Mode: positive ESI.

Scan(id="F1", charge="1+", precursor=209.1300, mz_array=[163.123, 209.130, 135.044, 191.119, 137.107, 191.106, 163.087, 149.096, 145.101, 152.071, 101.060, 173.096, 163.112, 107.049], intensity_array=[999, 972, 604, 402, 218, 217, 206, 192, 179, 175, 166, 156, 150, 132], label=["C10H15N2+ (loss of CH2O2)", "C11H17N2O2+ (precursor)", "C8H7O2+ (loss of C3H10N2)", "C11H15N2O+ (loss of H2O)", "C8H13N2+ (loss of C3H4O2)", "", "C9H11N2O+ (loss of C2H6O)", "C10H13O+ (loss of CH4N2O)", "", "C8H10NO2+ (loss of C3H7N)", "C5H9O2+", "", "", "C7H7O+"])
Annotation: Composition C11H17N2O2+; not identified further. Retention 150 s.

Scan(id="F2", charge="1+", precursor=399.1670, mz_array=[195.077, 125.071, 153.066, 222.076, 353.161, 205.135, 223.145, 130.065, 335.150, 196.080, 223.095, 159.092, 399.167], intensity_array=[999, 339, 191, 137, 122, 63, 62, 56, 53, 45, 44, 43, 41], label=["C9H11N2O3+", "C6H9N2O+", "C7H9N2O2+", "C11H12NO4+", "C19H21N4O3+ (loss of CH2O2)", "C12H17N2O+", "C12H19N2O2+", "C9H8N+", "C19H19N4O2+ (loss of CH2O2 + H2O)", "", "", "C10H11N2+", "C20H23N4O5+ (precursor)"])
Annotation: C20H23N4O5+; most likely C20H22N4O5 as [M+H]+. No structure assigned. Likely class: Carboxylic acids and derivatives. Retention 151 s.
Candidates for C20H22N4O5 [M+H]+, with the chance of each: O=C(CC1NC(=O)C2CCCN2C1=O)NC(Cc1c[nH]c2ccccc12)C(=O)O (in silico) 21%; not listed 79%

Scan(id="F3", charge="1+", precursor=260.1491, mz_array=[196.133, 203.128, 86.097, 214.144, 85.029, 242.139, 139.112, 121.101, 76.040, 130.050, 81.070, 154.123, 185.118, 95.086], intensity_array=[999, 959, 740, 672, 510, 477, 452, 298, 254, 205, 163, 146, 140, 133], label=["C11H18NO2+ (loss of CH2O2 + H2O)", "C10H19O4+ (loss of C2H3NO)", "C5H12N+", "C11H20NO3+ (loss of CH2O2)", "C4H5O2+", "C12H20NO4+ (loss of H2O)", "C9H15O+", "C9H13+", "C2H6NO2+", "C5H8NO3+", "C6H9+", "C9H16NO+", "C10H17O3+ (loss of C2H5NO2)", "C7H11+"])
Annotation: [M+H]+ of CAR 5:1;O, C12H21NO5 (rule-based lipid annotation). The places of the oxygens and of any double bond are not determined. Retention 153 s.

Scan(id="F4", charge="1+", precursor=151.0756, mz_array=[123.081, 151.076, 91.054, 119.049, 105.070, 95.086, 81.070, 67.055, 95.049, 93.070, 79.055, 107.086, 133.101, 133.065], intensity_array=[999, 799, 422, 385, 283, 272, 139, 129, 108, 104, 87, 86, 80, 78], label=["C8H11O+ (loss of CO)", "C9H11O2+ (precursor)", "C7H7+ (loss of C2H4O2)", "C8H7O+ (loss of CH4O)", "C8H9+ (loss of CH2O2)", "C7H11+ (loss of C2O2)", "C6H9+ (loss of C3H2O2)", "C5H7+ (loss of C4H4O2)", "C6H7O+ (loss of C3H4O)", "C7H9+ (loss of C2H2O2)", "C6H7+ (loss of C3H4O2)", "C8H11+ (loss of CO2)", "", "C9H9O+ (loss of H2O)"])
Annotation: Composition C9H11O2+; not identified further. Retention 155 s.

Scan(id="F5", charge="1+", precursor=193.1224, mz_array=[133.101, 147.092, 135.081, 175.112, 109.065, 105.070, 193.122, 91.054, 147.117, 151.112, 157.101, 93.070, 119.086, 117.070], intensity_array=[999, 567, 479, 344, 318, 307, 288, 285, 270, 251, 222, 195, 194, 188], label=["C10H13+ (loss of C2H4O2)", "", "C9H11O+ (loss of C3H6O)", "C12H15O+ (loss of H2O)", "C7H9O+ (loss of C5H8O)", "C8H9+ (loss of C4H8O2)", "C12H17O2+ (precursor)", "C7H7+", "C11H15+ (loss of CH2O2)", "C10H15O+ (loss of C2H2O)", "C12H13+ (loss of 2 H2O)", "C7H9+", "C9H11+ (loss of C3H6O2)", "C9H9+ (loss of C3H8O2)"])
Annotation: Composition C12H17O2+; not identified further. Retention 155 s.

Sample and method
Sample origin: Homo sapiens
Instrument: Q Exactive
Study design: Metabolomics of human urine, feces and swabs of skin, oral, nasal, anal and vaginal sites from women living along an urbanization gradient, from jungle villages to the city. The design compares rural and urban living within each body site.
Sample: method: C18 positive ESI, Q Exactive; clinical group: healthy; extract: methanol; material: urine
Dataset: Amerindians UrbanizationGradient
